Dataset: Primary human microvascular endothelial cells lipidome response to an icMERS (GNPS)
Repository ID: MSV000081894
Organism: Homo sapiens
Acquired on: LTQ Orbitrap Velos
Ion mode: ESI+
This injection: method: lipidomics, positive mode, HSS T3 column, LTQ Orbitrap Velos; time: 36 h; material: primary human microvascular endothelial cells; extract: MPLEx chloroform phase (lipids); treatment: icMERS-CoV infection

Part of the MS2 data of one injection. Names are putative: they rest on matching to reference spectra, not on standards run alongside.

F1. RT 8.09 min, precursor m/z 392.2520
- 207.1120 | 5.4 <C11H15N2O2+>
- 308.1954 | 100.0 <C16H26N3O3+ (loss of C5H8O)>
- 374.2420 | 40.4 <C21H32N3O3+ (loss of H2O)>
- 392.2526 | 20.6 <C21H34N3O4+ (precursor)>
Annotation: Likely formula C21H33N3O4 ([M+H]+, ion C21H34N3O4+). (p = 0.99).
Possible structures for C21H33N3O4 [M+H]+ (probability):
4% CC(C)(C)C(=O)Nc1cc(NC(=O)C(C)(C)C)c(O)c(NC(=O)C(C)(C)C)c1 (in silico)
4% CC(C)CC(=O)Nc1cc(NC(=O)CC(C)C)c(O)c(NC(=O)CC(C)C)c1 (in silico)
3% CCCCC(=O)Nc1cc(NC(=O)CCCC)c(O)c(NC(=O)CCCC)c1 (in silico)
89% none of these

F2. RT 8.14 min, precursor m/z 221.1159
- 125.0591 | 0.5
- 137.0592 | 3.5 <C8H9O2+ (loss of C5H8O)>
- 147.0800 | 0.8 <C10H11O+ (loss of C3H6O2)>
- 149.0589 | 0.6 <C9H9O2+ (loss of C4H8O)>
- 149.0952 | 0.6
- 151.0748 | 1.6 <C9H11O2+ (loss of C4H6O)>
- 151.1109 | 0.8 <C10H15O+ (loss of C3H2O2)>
- 165.0539 | 14.6 <C9H9O3+ (loss of C4H8)>
- 165.0907 | 1.2 <C10H13O2+ (loss of C3H4O)>
- 175.1110 | 1.4 <C12H15O+ (loss of CH2O2)>
- 179.1059 | 4.5 <C11H15O2+ (loss of C2H2O)>
- 193.0857 | 0.6 <C11H13O3+ (loss of C2H4)>
- 193.1215 | 7.9 <C12H17O2+ (loss of CO)>
- 203.1060 | 1.7 <C13H15O2+ (loss of H2O)>
- 221.1164 | 100.0 <C13H17O3+ (precursor)>
Annotation: Composition C13H17O3+; not identified further. (p = 1.00)

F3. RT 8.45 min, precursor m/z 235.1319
- 95.0485 | 5.3 <C6H7O+>
- 97.1005 | 5.7 <C7H13+>
- 113.0590 | 11.2 <C6H9O2+>
- 123.0798 | 4.4 <C8H11O+>
- 135.0799 | 7.0 <C9H11O+>
- 137.0590 | 3.7
- 147.0800 | 3.8
- 149.0591 | 20.1 <C9H9O2+ (loss of C5H10O)>
- 151.0747 | 12.4 <C9H11O2+ (loss of C5H8O)>
- 161.0953 | 5.7 <C11H13O+ (loss of C3H6O2)>
- 165.0904 | 15.9 <C10H13O2+ (loss of C4H6O)>
- 175.1111 | 5.2 <C12H15O+ (loss of C2H4O2)>
- 179.0695 | 35.0 <C10H11O3+ (loss of C4H8)>
- 179.1058 | 8.6 <C11H15O2+ (loss of C3H4O)>
- 189.0902 | 4.6 <C12H13O2+ (loss of C2H6O)>
- 189.1267 | 25.7 <C13H17O+ (loss of CH2O2)>
- 193.1214 | 4.2 <C12H17O2+ (loss of C2H2O)>
- 207.1734 | 4.0
- 217.1214 | 98.9 <C14H17O2+ (loss of H2O)>
- 217.1591 | 6.6
- 235.1321 | 100.0 <C14H19O3+ (precursor)>
Annotation: Likely formula C14H18O3 ([M+H]+, ion C14H19O3+). (p = 0.97).
Possible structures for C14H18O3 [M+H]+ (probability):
6% CCOc1ccc(C2(C(=O)O)CC2(C)C)cc1
4% 3-(4-ethoxyphenyl)-4-methylpent-2-enoic acid, CCOc1ccc(C(=CC(=O)O)C(C)C)cc1
90% none of these

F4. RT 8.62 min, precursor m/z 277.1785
- 109.1007 | 4.6 <C8H13+>
- 137.0957 | 2.1
- 149.0592 | 6.7 <C9H9O2+>
- 155.1062 | 5.0 <C9H15O2+>
- 165.0540 | 8.3 <C9H9O3+>
- 193.1218 | 2.8 <C12H17O2+ (loss of C5H8O)>
- 217.1580 | 2.2
- 221.1165 | 62.8 <C13H17O3+ (loss of C4H8)>
- 259.1683 | 4.8 <C17H23O2+ (loss of H2O)>
- 277.1788 | 100.0 <C17H25O3+ (precursor)>
Annotation: Composition C17H25O3+; not identified further. (p = 1.00)

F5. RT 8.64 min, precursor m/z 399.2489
- 98.9837 | 8.2
- 101.0955 | 12.2
- 124.9992 | 5.9 <C2H6O4P+>
- 143.0098 | 19.6 <C2H8O5P+>
- 199.0723 | 100.0 <C6H16O5P+>
- 243.0989 | 4.4 <C8H20O6P+>
- 299.1606 | 18.7 <C12H28O6P+>
- 343.1289 | 8.5
Annotation: C18H39O7P, [M+H]+: Tri(butoxyethyl)phosphate or an isomer (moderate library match). CCCCOCCOP(=O)(OCCOCCCC)OCCOCCCC

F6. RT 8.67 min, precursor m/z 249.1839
- 109.1006 | 4.3 <C8H13+>
- 113.0592 | 2.0 <C6H9O2+>
- 119.0486 | 3.6 <C8H7O+>
- 127.0749 | 24.7 <C7H11O2+>
- 135.0800 | 12.2 <C9H11O+>
- 149.0592 | 9.8 <C9H9O2+>
- 149.0956 | 6.6 <C10H13O+>
- 151.0748 | 6.9 <C9H11O2+ (loss of C7H14)>
- 161.0956 | 3.6 <C11H13O+ (loss of C5H12O)>
- 163.1113 | 3.0 <C11H15O+ (loss of C5H10O)>
- 165.0904 | 2.9 <C10H13O2+ (loss of C6H12)>
- 175.1112 | 9.4 <C12H15O+ (loss of C4H10O)>
- 179.0696 | 3.2
- 179.1061 | 6.3 <C11H15O2+ (loss of C5H10)>
- 189.1268 | 4.7 <C13H17O+ (loss of C3H8O)>
- 193.1219 | 6.4 <C12H17O2+ (loss of C4H8)>
- 203.1424 | 5.5 <C14H19O+ (loss of C2H6O)>
- 217.1223 | 2.5
- 231.1372 | 15.9
- 231.1738 | 7.7 <C16H23O+ (loss of H2O)>
- 231.2098 | 2.0
- 249.1841 | 100.0 <C16H25O2+ (precursor)>
Annotation: Likely formula C16H24O2 ([M+H]+, ion C16H25O2+). (p = 0.94)

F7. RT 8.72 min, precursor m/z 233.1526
- 107.0485 | 0.9 <C7H7O+>
- 135.0800 | 9.2 <C9H11O+ (loss of C6H10O)>
- 149.0593 | 15.1 <C9H9O2+ (loss of C6H12)>
- 149.0957 | 1.5 <C10H13O+ (loss of C5H8O)>
- 159.0797 | 1.1 <C11H11O+ (loss of C4H10O)>
- 159.1163 | 1.0 <C12H15+ (loss of C3H6O2)>
- 161.0959 | 1.0 <C11H13O+ (loss of C4H8O)>
- 163.0745 | 0.9 <C10H11O2+ (loss of C5H10)>
- 163.1113 | 3.0 <C11H15O+ (loss of C4H6O)>
- 163.1474 | 1.2 <C12H19+ (loss of C3H2O2)>
- 175.1111 | 1.4 <C12H15O+ (loss of C3H6O)>
- 177.0904 | 4.1 <C11H13O2+ (loss of C4H8)>
- 177.1269 | 1.2 <C12H17O+ (loss of C3H4O)>
- 177.1632 | 0.9 <C13H21+ (loss of C2O2)>
- 187.1112 | 3.2 <C13H15O+ (loss of C2H6O)>
- 189.1264 | 0.9 <C13H17O+ (loss of C2H4O)>
- 191.1060 | 2.4 <C12H15O2+ (loss of C3H6)>
- 205.1216 | 5.9 <C13H17O2+ (loss of C2H4)>
- 205.1590 | 1.0 <C14H21O+ (loss of CO)>
- 215.1057 | 1.3
- 215.1424 | 7.1 <C15H19O+ (loss of H2O)>
- 233.1523 | 100.0 <C15H21O2+ (precursor)>
Annotation: Composition C15H21O2+; not identified further. (p = 1.00)

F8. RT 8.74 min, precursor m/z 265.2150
- 95.0849 | 21.7 <C7H11+>
- 97.0642 | 14.2 <C6H9O+>
- 109.1007 | 29.2 <C8H13+>
- 111.1164 | 16.9 <C8H15+>
- 119.0850 | 8.6 <C9H11+>
- 121.1006 | 11.6 <C9H13+>
- 123.0800 | 23.1 <C8H11O+>
- 123.1164 | 17.1 <C9H15+>
- 125.0955 | 13.0 <C8H13O+>
- 127.1113 | 8.0 <C8H15O+>
- 135.1165 | 9.0 <C10H15+>
- 137.0957 | 12.6 <C9H13O+>
- 149.0593 | 20.4
- 149.1320 | 21.7 <C11H17+>
- 151.1476 | 48.5 <C11H19+>
- 159.1164 | 8.6
- 189.1633 | 19.9 <C14H21+ (loss of C3H8O2)>
- 207.1738 | 8.6 <C14H23O+ (loss of C3H6O)>
- 229.1940 | 9.7 <C17H25+ (loss of 2 H2O)>
- 247.1690 | 10.3
- 247.2050 | 11.6 <C17H27O+ (loss of H2O)>
- 265.2147 | 100.0 <C17H29O2+ (precursor)>
Annotation: Composition C17H29O2+; not identified further. (p = 1.00)

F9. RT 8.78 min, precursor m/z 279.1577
- 109.1006 | 5.3 <C8H13+>
- 121.1005 | 4.2 <C9H13+>
- 123.1165 | 4.5 <C9H15+>
- 135.1162 | 3.6
- 137.0955 | 8.9 <C9H13O+>
- 139.1113 | 4.6 <C9H15O+>
- 149.0227 | 100.0 <C8H5O3+>
- 149.0595 | 5.7 <C9H9O2+>
- 223.1209 | 3.3
- 261.1820 | 4.2
- 261.2202 | 9.0
Annotation: Likely formula C16H22O4 ([M+H]+, ion C16H23O4+). (p = 0.95).
Possible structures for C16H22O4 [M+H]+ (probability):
30% Dibutyl phthalate, CCCCOC(=O)c1ccccc1C(=O)OCCCC
7% Diisobutyl phthalate, CC(C)COC(=O)c1ccccc1C(=O)OCC(C)C
6% MEHP, CCCCC(CC)COC(=O)c1ccccc1C(=O)O
5% Octyl hydrogen phthalate, CCCCCCCCOC(=O)c1ccccc1C(=O)O
52% none of these

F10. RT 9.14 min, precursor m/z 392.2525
- 207.1121 | 5.4 <C11H15N2O2+>
- 308.1956 | 100.0 <C16H26N3O3+ (loss of C5H8O)>
- 374.2423 | 39.6 <C21H32N3O3+ (loss of H2O)>
- 392.2527 | 20.4 <C21H34N3O4+ (precursor)>
Annotation: Likely formula C21H33N3O4 ([M+H]+, ion C21H34N3O4+). Likely class: Benzene and substituted derivatives. (p = 0.99).
Possible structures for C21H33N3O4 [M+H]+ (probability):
4% CC(C)(C)C(=O)Nc1cc(NC(=O)C(C)(C)C)c(O)c(NC(=O)C(C)(C)C)c1 (in silico)
4% CC(C)CC(=O)Nc1cc(NC(=O)CC(C)C)c(O)c(NC(=O)CC(C)C)c1 (in silico)
3% CCCCC(=O)Nc1cc(NC(=O)CCCC)c(O)c(NC(=O)CCCC)c1 (in silico)
89% none of these

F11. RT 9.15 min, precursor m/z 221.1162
- 119.0483 | 0.8
- 125.0591 | 0.9 <C7H9O2+ (loss of C6H8O)>
- 133.0643 | 0.9 <C9H9O+ (loss of C4H8O2)>
- 133.1007 | 0.8
- 135.0799 | 1.3 <C9H11O+ (loss of C4H6O2)>
- 137.0593 | 6.0 <C8H9O2+ (loss of C5H8O)>
- 147.0800 | 3.0 <C10H11O+ (loss of C3H6O2)>
- 149.0959 | 1.0 <C10H13O+ (loss of C3H4O2)>
- 151.0747 | 3.3 <C9H11O2+ (loss of C4H6O)>
- 151.1112 | 1.6 <C10H15O+ (loss of C3H2O2)>
- 161.0959 | 1.1 <C11H13O+ (loss of C2H4O2)>
- 165.0540 | 21.4 <C9H9O3+ (loss of C4H8)>
- 165.0905 | 2.5 <C10H13O2+ (loss of C3H4O)>
- 175.1110 | 3.6 <C12H15O+ (loss of CH2O2)>
- 179.1059 | 7.6 <C11H15O2+ (loss of C2H2O)>
- 193.1216 | 13.5 <C12H17O2+ (loss of CO)>
- 203.1059 | 1.3 <C13H15O2+ (loss of H2O)>
- 203.1423 | 2.7
- 221.1166 | 100.0 <C13H17O3+ (precursor)>
Annotation: Composition C13H17O3+; not identified further. (p = 1.00)

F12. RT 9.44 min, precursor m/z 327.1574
- 121.0278 | 3.6
- 149.0593 | 32.2 <C9H9O2+>
- 177.0540 | 12.5 <C10H9O3+>
- 177.0901 | 3.3
- 205.0852 | 100.0 <C12H13O3+>
- 281.1160 | 4.4 <C18H17O3+ (loss of C2H6O)>
- 309.1474 | 39.7 <C20H21O3+ (loss of H2O)>
Annotation: Composition C20H23O4+; not identified further. Likely class: Organooxygen compounds. (p = 1.00)

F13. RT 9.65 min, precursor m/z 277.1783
- 149.0592 | 2.4
- 155.1062 | 5.2 <C9H15O2+>
- 165.0540 | 8.0 <C9H9O3+>
- 165.0906 | 2.2
- 193.0490 | 3.1
- 193.1215 | 2.6 <C12H17O2+ (loss of C5H8O)>
- 221.1165 | 62.6 <C13H17O3+ (loss of C4H8)>
- 259.1683 | 3.1 <C17H23O2+ (loss of H2O)>
- 277.1788 | 100.0 <C17H25O3+ (precursor)>
Annotation: Composition C17H25O3+; not identified further. (p = 1.00)

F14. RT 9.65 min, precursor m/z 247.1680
- 107.0486 | 3.5 <C7H7O+>
- 125.0957 | 5.4 <C8H13O+>
- 135.0801 | 17.4 <C9H11O+>
- 147.0800 | 4.8 <C10H11O+>
- 149.0593 | 20.3 <C9H9O2+ (loss of C7H14)>
- 149.0957 | 12.5 <C10H13O+ (loss of C6H10O)>
- 159.0799 | 5.8 <C11H11O+ (loss of C5H12O)>
- 161.0956 | 4.1 <C11H13O+ (loss of C5H10O)>
- 163.0748 | 10.8 <C10H11O2+ (loss of C6H12)>
- 163.1113 | 14.4 <C11H15O+ (loss of C5H8O)>
- 173.0955 | 9.2 <C12H13O+ (loss of C4H10O)>
- 175.1112 | 6.4 <C12H15O+ (loss of C4H8O)>
- 177.0905 | 49.1 <C11H13O2+ (loss of C5H10)>
- 187.1113 | 5.4 <C13H15O+ (loss of C3H8O)>
- 189.1270 | 5.1 <C13H17O+ (loss of C3H6O)>
- 191.1061 | 37.8 <C12H15O2+ (loss of C4H8)>
- 201.1268 | 12.4 <C14H17O+ (loss of C2H6O)>
- 203.1424 | 6.4 <C14H19O+ (loss of C2H4O)>
- 219.1373 | 3.8 <C14H19O2+ (loss of C2H4)>
- 219.1738 | 3.5 <C15H23O+ (loss of CO)>
- 229.1579 | 22.3 <C16H21O+ (loss of H2O)>
- 247.1684 | 100.0 <C16H23O2+ (precursor)>
Annotation: Composition C16H23O2+; not identified further. (p = 1.00).
Possible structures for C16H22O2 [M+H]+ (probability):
10% 3-(4-ethoxyphenyl)-2,2-diethylcyclobutan-1-one, CCOc1ccc(C2CC(=O)C2(CC)CC)cc1
90% none of these

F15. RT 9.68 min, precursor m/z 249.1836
- 109.1006 | 4.3 <C8H13+>
- 123.0798 | 1.0 <C8H11O+>
- 133.0642 | 1.1 <C9H9O+>
- 135.0800 | 9.6 <C9H11O+>
- 147.0799 | 1.8 <C10H11O+>
- 149.0594 | 2.2 <C9H9O2+>
- 149.0956 | 5.4 <C10H13O+>
- 151.0749 | 8.7 <C9H11O2+ (loss of C7H14)>
- 161.0957 | 3.9 <C11H13O+ (loss of C5H12O)>
- 163.1112 | 2.9 <C11H15O+ (loss of C5H10O)>
- 165.0905 | 3.4 <C10H13O2+ (loss of C6H12)>
- 175.1111 | 6.6 <C12H15O+ (loss of C4H10O)>
- 177.1269 | 2.7 <C12H17O+ (loss of C4H8O)>
- 179.1061 | 16.5 <C11H15O2+ (loss of C5H10)>
- 189.1269 | 2.0 <C13H17O+ (loss of C3H8O)>
- 193.0852 | 1.4
- 193.1220 | 3.9 <C12H17O2+ (loss of C4H8)>
- 203.1425 | 1.7 <C14H19O+ (loss of C2H6O)>
- 221.1167 | 1.3
- 231.1373 | 2.5
- 231.1737 | 9.6 <C16H23O+ (loss of H2O)>
- 249.1842 | 100.0 <C16H25O2+ (precursor)>
Annotation: Likely formula C16H24O2 ([M+H]+, ion C16H25O2+). (p = 0.97)

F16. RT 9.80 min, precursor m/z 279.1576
- 95.0848 | 5.1 <C7H11+>
- 109.1006 | 6.1 <C8H13+>
- 121.1007 | 5.2 <C9H13+>
- 123.1165 | 6.0 <C9H15+>
- 135.1164 | 3.6
- 137.0957 | 13.7 <C9H13O+>
- 139.1112 | 5.1 <C9H15O+>
- 149.0228 | 100.0 <C8H5O3+>
- 149.1325 | 3.6
- 151.1108 | 4.4 <C10H15O+>
- 151.1472 | 3.7
- 193.1579 | 4.2 <C13H21O+ (loss of C3H2O3)>
- 219.1729 | 3.8
- 223.1212 | 6.0
- 261.1844 | 3.3
- 261.2205 | 10.4
Annotation: Likely formula C16H22O4 ([M+H]+, ion C16H23O4+). (p = 0.94).
Possible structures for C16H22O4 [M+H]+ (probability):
30% Dibutyl phthalate, CCCCOC(=O)c1ccccc1C(=O)OCCCC
5% Diisobutyl phthalate, CC(C)COC(=O)c1ccccc1C(=O)OCC(C)C
65% none of these

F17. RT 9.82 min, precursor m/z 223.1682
- 105.0329 | 0.5 <C7H5O+>
- 107.0851 | 0.7 <C8H11+>
- 109.1006 | 0.5 <C8H13+>
- 121.1005 | 0.6 <C9H13+>
- 137.0589 | 1.3 <C8H9O2+ (loss of C6H14)>
- 138.0680 | 0.7
- 139.0749 | 4.7 <C8H11O2+ (loss of C6H12)>
- 151.0745 | 0.6 <C9H11O2+ (loss of C5H12)>
- 152.0831 | 1.8 <C9H12O2+•>
- 153.0904 | 5.3 <C9H13O2+ (loss of C5H10)>
- 165.1268 | 0.6 <C11H17O+ (loss of C3H6O)>
- 166.0574 | 0.6
- 166.0993 | 0.8
- 167.1060 | 3.1 <C10H15O2+ (loss of C4H8)>
- 194.1253 | 0.7
- 195.1008 | 0.6
- 205.1589 | 0.7 <C14H21O+ (loss of H2O)>
- 223.1684 | 100.0 <C14H23O2+ (precursor)>
Annotation: Composition C14H23O2+; not identified further. (p = 1.00)

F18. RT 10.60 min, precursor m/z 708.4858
- 121.0642 | 20.3 <C8H9O+>
- 131.0698 | 9.5 <C6H11O3+>
- 133.0853 | 100.0 <C6H13O3+>
- 147.0799 | 16.8 <C10H11O+>
- 149.0955 | 7.2 <C10H13O+>
- 163.1112 | 4.1 <C11H15O+>
- 165.0904 | 25.2 <C10H13O2+>
- 167.1060 | 4.1 <C10H15O2+>
- 175.0957 | 6.1 <C8H15O4+>
- 177.1113 | 27.5 <C8H17O4+>
- 191.1058 | 7.0 <C12H15O2+>
- 193.1219 | 4.2 <C12H17O2+>
- 209.1162 | 9.1 <C12H17O3+>
- 211.1319 | 3.8
- 221.1373 | 3.8
- 233.1890 | 57.9 <C16H25O+>
- 259.2047 | 8.8 <C18H27O+>
- 275.2360 | 4.2 <C19H31O+>
- 277.2151 | 89.7 <C18H29O2+>
- 303.2303 | 3.1
- 321.2413 | 7.3 <C20H33O3+>
Annotation: Likely formula C36H66O12 ([M+NH4]+, ion C36H70NO12+). (p = 0.90).
Possible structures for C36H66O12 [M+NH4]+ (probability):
44% Octoxynol-11, CC(C)(C)CC(C)(C)c1ccc(OCCOCCOCCOCCOCCOCCOCCOCCOCCOCCOCCO)cc1
20% CCCCCCCCc1ccc(OCCOCCOCCOCCOCCOCCOCCOCCOCCOCCOCCO)cc1
36% none of these

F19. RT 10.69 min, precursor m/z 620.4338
- 121.0642 | 20.1 <C8H9O+>
- 131.0697 | 6.6 <C6H11O3+>
- 133.0853 | 100.0 <C6H13O3+>
- 147.0799 | 12.4 <C10H11O+>
- 149.0955 | 4.7 <C10H13O+>
- 163.1108 | 3.3
- 165.0904 | 30.8 <C10H13O2+>
- 167.1061 | 3.1
- 175.0955 | 5.0 <C8H15O4+>
- 177.1114 | 29.2 <C8H17O4+>
- 191.1059 | 7.3 <C12H15O2+>
- 209.1163 | 13.1 <C12H17O3+>
- 211.1320 | 3.6
- 221.1375 | 4.9 <C10H21O5+>
- 233.1889 | 49.5 <C16H25O+>
- 235.1319 | 3.5
- 259.2045 | 8.4 <C18H27O+>
- 275.2357 | 3.1
- 277.2151 | 92.7 <C18H29O2+>
- 321.2411 | 8.7 <C20H33O3+>
- 491.2825 | 5.6 <C24H43O10+>
- 603.4073 | 4.9 <C32H59O10+ (loss of NH3)>
Annotation: Likely formula C32H58O10 ([M+NH4]+, ion C32H62NO10+). (p = 1.00).
Possible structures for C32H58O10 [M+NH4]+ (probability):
44% Igepal CA, CC(C)(C)CC(C)(C)c1ccc(OCCOCCOCCOCCOCCOCCOCCOCCOCCO)cc1
14% CCCCCCCCc1ccc(OCCOCCOCCOCCOCCOCCOCCOCCOCCO)cc1
42% none of these

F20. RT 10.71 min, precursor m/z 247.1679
- 107.0851 | 1.4 <C8H11+>
- 125.0956 | 3.2 <C8H13O+>
- 135.0799 | 3.6 <C9H11O+>
- 147.0798 | 1.0
- 149.0592 | 8.3 <C9H9O2+ (loss of C7H14)>
- 149.0956 | 3.8 <C10H13O+ (loss of C6H10O)>
- 151.0749 | 1.1
- 159.0800 | 1.2
- 163.0748 | 3.6 <C10H11O2+ (loss of C6H12)>
- 163.1112 | 6.1 <C11H15O+ (loss of C5H8O)>
- 173.0955 | 3.5 <C12H13O+ (loss of C4H10O)>
- 175.1112 | 2.7 <C12H15O+ (loss of C4H8O)>
- 177.0903 | 31.1 <C11H13O2+ (loss of C5H10)>
- 187.1112 | 1.9 <C13H15O+ (loss of C3H8O)>
- 189.1269 | 1.5 <C13H17O+ (loss of C3H6O)>
- 191.1060 | 18.2 <C12H15O2+ (loss of C4H8)>
- 200.1188 | 1.0
- 201.1267 | 6.2 <C14H17O+ (loss of C2H6O)>
- 203.1423 | 3.6 <C14H19O+ (loss of C2H4O)>
- 219.1374 | 2.1 <C14H19O2+ (loss of C2H4)>
- 229.1578 | 14.1 <C16H21O+ (loss of H2O)>
- 247.1682 | 100.0 <C16H23O2+ (precursor)>
Annotation: Composition C16H23O2+; not identified further. (p = 1.00).
Possible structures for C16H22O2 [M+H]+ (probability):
10% 3-(4-ethoxyphenyl)-2,2-diethylcyclobutan-1-one, CCOc1ccc(C2CC(=O)C2(CC)CC)cc1
90% none of these

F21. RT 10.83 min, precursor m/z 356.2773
- 93.0690 | 4.8 <C7H9+>
- 95.0848 | 4.4 <C7H11+>
- 109.1010 | 4.4 <C8H13+>
- 118.9718 | 3.3
- 121.0642 | 100.0 <C8H9O+>
- 123.1158 | 4.5 <C9H15+>
- 133.0857 | 23.4
- 139.0750 | 6.1 <C8H11O2+>
- 147.0794 | 5.7 <C10H11O+>
- 149.0593 | 20.1 <C9H9O2+>
- 150.0623 | 13.4
- 155.1429 | 5.6 <C10H19O+>
- 165.0904 | 73.6 <C10H13O2+>
- 177.0889 | 4.1
- 178.0933 | 4.3
- 183.1007 | 5.2 <C10H15O3+>
- 205.1242 | 4.1
- 209.1157 | 4.7
- 227.1269 | 35.2 <C12H19O4+>
- 234.1200 | 7.6
- 320.2499 | 8.2
- 356.2813 | 7.3 <C20H38NO4+ (precursor)>
Annotation: Likely formula C20H34O4 ([M+NH4]+, ion C20H38NO4+). (p = 0.81).
Possible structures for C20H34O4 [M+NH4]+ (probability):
31% CC(C)(C)CC(C)(C)c1ccc(OCCOCCOCCO)cc1
5% 2-[2-(2-octoxyethoxy)ethoxy]ethoxybenzene, CCCCCCCCOCCOCCOCCOc1ccccc1
64% none of these

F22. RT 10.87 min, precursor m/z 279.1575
- 95.0851 | 5.1 <C7H11+>
- 109.1004 | 6.4 <C8H13+>
- 121.1002 | 3.5
- 123.1164 | 3.9
- 137.0955 | 8.8 <C9H13O+>
- 149.0227 | 100.0 <C8H5O3+>
- 149.1329 | 3.1
- 177.1270 | 3.1
- 261.2203 | 11.6
Annotation: Likely formula C16H22O4 ([M+H]+, ion C16H23O4+). (p = 0.96).
Possible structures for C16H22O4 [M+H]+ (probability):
30% Dibutyl phthalate, CCCCOC(=O)c1ccccc1C(=O)OCCCC
5% Diisobutyl phthalate, CC(C)COC(=O)c1ccccc1C(=O)OCC(C)C
65% none of these

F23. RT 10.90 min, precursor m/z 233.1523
- 111.0798 | 1.1 <C7H11O+>
- 119.0486 | 1.0 <C8H7O+>
- 121.1007 | 0.7 <C9H13+>
- 135.0800 | 5.5 <C9H11O+ (loss of C6H10O)>
- 135.1163 | 0.9 <C10H15+ (loss of C5H6O2)>
- 149.0592 | 7.9 <C9H9O2+ (loss of C6H12)>
- 149.0956 | 1.8 <C10H13O+ (loss of C5H8O)>
- 149.1318 | 1.1 <C11H17+ (loss of C4H4O2)>
- 159.0800 | 0.9 <C11H11O+ (loss of C4H10O)>
- 163.1112 | 3.5 <C11H15O+ (loss of C4H6O)>
- 163.1475 | 1.2 <C12H19+ (loss of C3H2O2)>
- 173.0954 | 0.7 <C12H13O+ (loss of C3H8O)>
- 177.0904 | 3.5 <C11H13O2+ (loss of C4H8)>
- 177.1268 | 1.2 <C12H17O+ (loss of C3H4O)>
- 177.1630 | 1.1 <C13H21+ (loss of C2O2)>
- 187.1111 | 2.3 <C13H15O+ (loss of C2H6O)>
- 189.1268 | 0.6 <C13H17O+ (loss of C2H4O)>
- 191.1062 | 1.5 <C12H15O2+ (loss of C3H6)>
- 205.1215 | 5.8 <C13H17O2+ (loss of C2H4)>
- 215.1053 | 0.8
- 215.1423 | 5.8 <C15H19O+ (loss of H2O)>
- 233.1520 | 100.0 <C15H21O2+ (precursor)>
Annotation: Composition C15H21O2+; not identified further. (p = 1.00)

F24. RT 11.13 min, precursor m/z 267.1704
- 98.9836 | 100.0 <H4O4P+>
- 155.0462 | 15.8 <C4H12O4P+>
- 211.1085 | 5.1 <C8H20O4P+ (piece *OP(=O)(OCCCC)OCCCC)>
Annotation: Tributyl phosphate, CCCCOP(=O)(OCCCC)OCCCC; C12H27O4P, [M+H]+. No standard was run. (p = 0.91).
Possible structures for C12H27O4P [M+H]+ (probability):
91% Tributyl phosphate, CCCCOP(=O)(OCCCC)OCCCC
9% none of these

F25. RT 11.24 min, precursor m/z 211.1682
- 95.0486 | 2.1 <C6H7O+>
- 95.0848 | 13.6 <C7H11+>
- 97.1005 | 5.6 <C7H13+>
- 109.0641 | 6.9 <C7H9O+>
- 109.1006 | 29.8 <C8H13+>
- 111.1160 | 2.4 <C8H15+>
- 113.0592 | 3.3 <C6H9O2+ (loss of C7H14)>
- 119.0486 | 3.0
- 123.0799 | 8.9 <C8H11O+ (loss of C5H12O)>
- 123.1163 | 13.4 <C9H15+ (loss of C4H8O2)>
- 127.0748 | 18.0 <C7H11O2+ (loss of C6H12)>
- 128.1065 | 7.8
- 129.1097 | 1.8
- 137.0956 | 4.2 <C9H13O+ (loss of C4H10O)>
- 137.1319 | 1.9 <C10H17+ (loss of C3H6O2)>
- 141.0905 | 4.8 <C8H13O2+ (loss of C5H10)>
- 151.1111 | 5.6 <C10H15O+ (loss of C3H8O)>
- 151.1474 | 2.3 <C11H19+ (loss of C2H4O2)>
- 155.1059 | 3.0 <C9H15O2+ (loss of C4H8)>
- 165.1631 | 21.5 <C12H21+ (loss of CH2O2)>
- 193.1578 | 3.3 <C13H21O+ (loss of H2O)>
- 211.1685 | 100.0 <C13H23O2+ (precursor)>
Annotation: Likely formula C13H22O2 ([M+H]+, ion C13H23O2+). (p = 0.97).
Possible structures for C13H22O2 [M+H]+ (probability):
17% 2-heptyl-3,4-dimethyl-2H-furan-5-one, CCCCCCCC1OC(=O)C(C)=C1C
4% 5-methyl-3-(5-methylheptyl)furan-2(5H)-one, CCC(C)CCCCC1=CC(C)OC1=O
3% 3-nonylideneoxolan-2-one, CCCCCCCCC=C1CCOC1=O
76% none of these
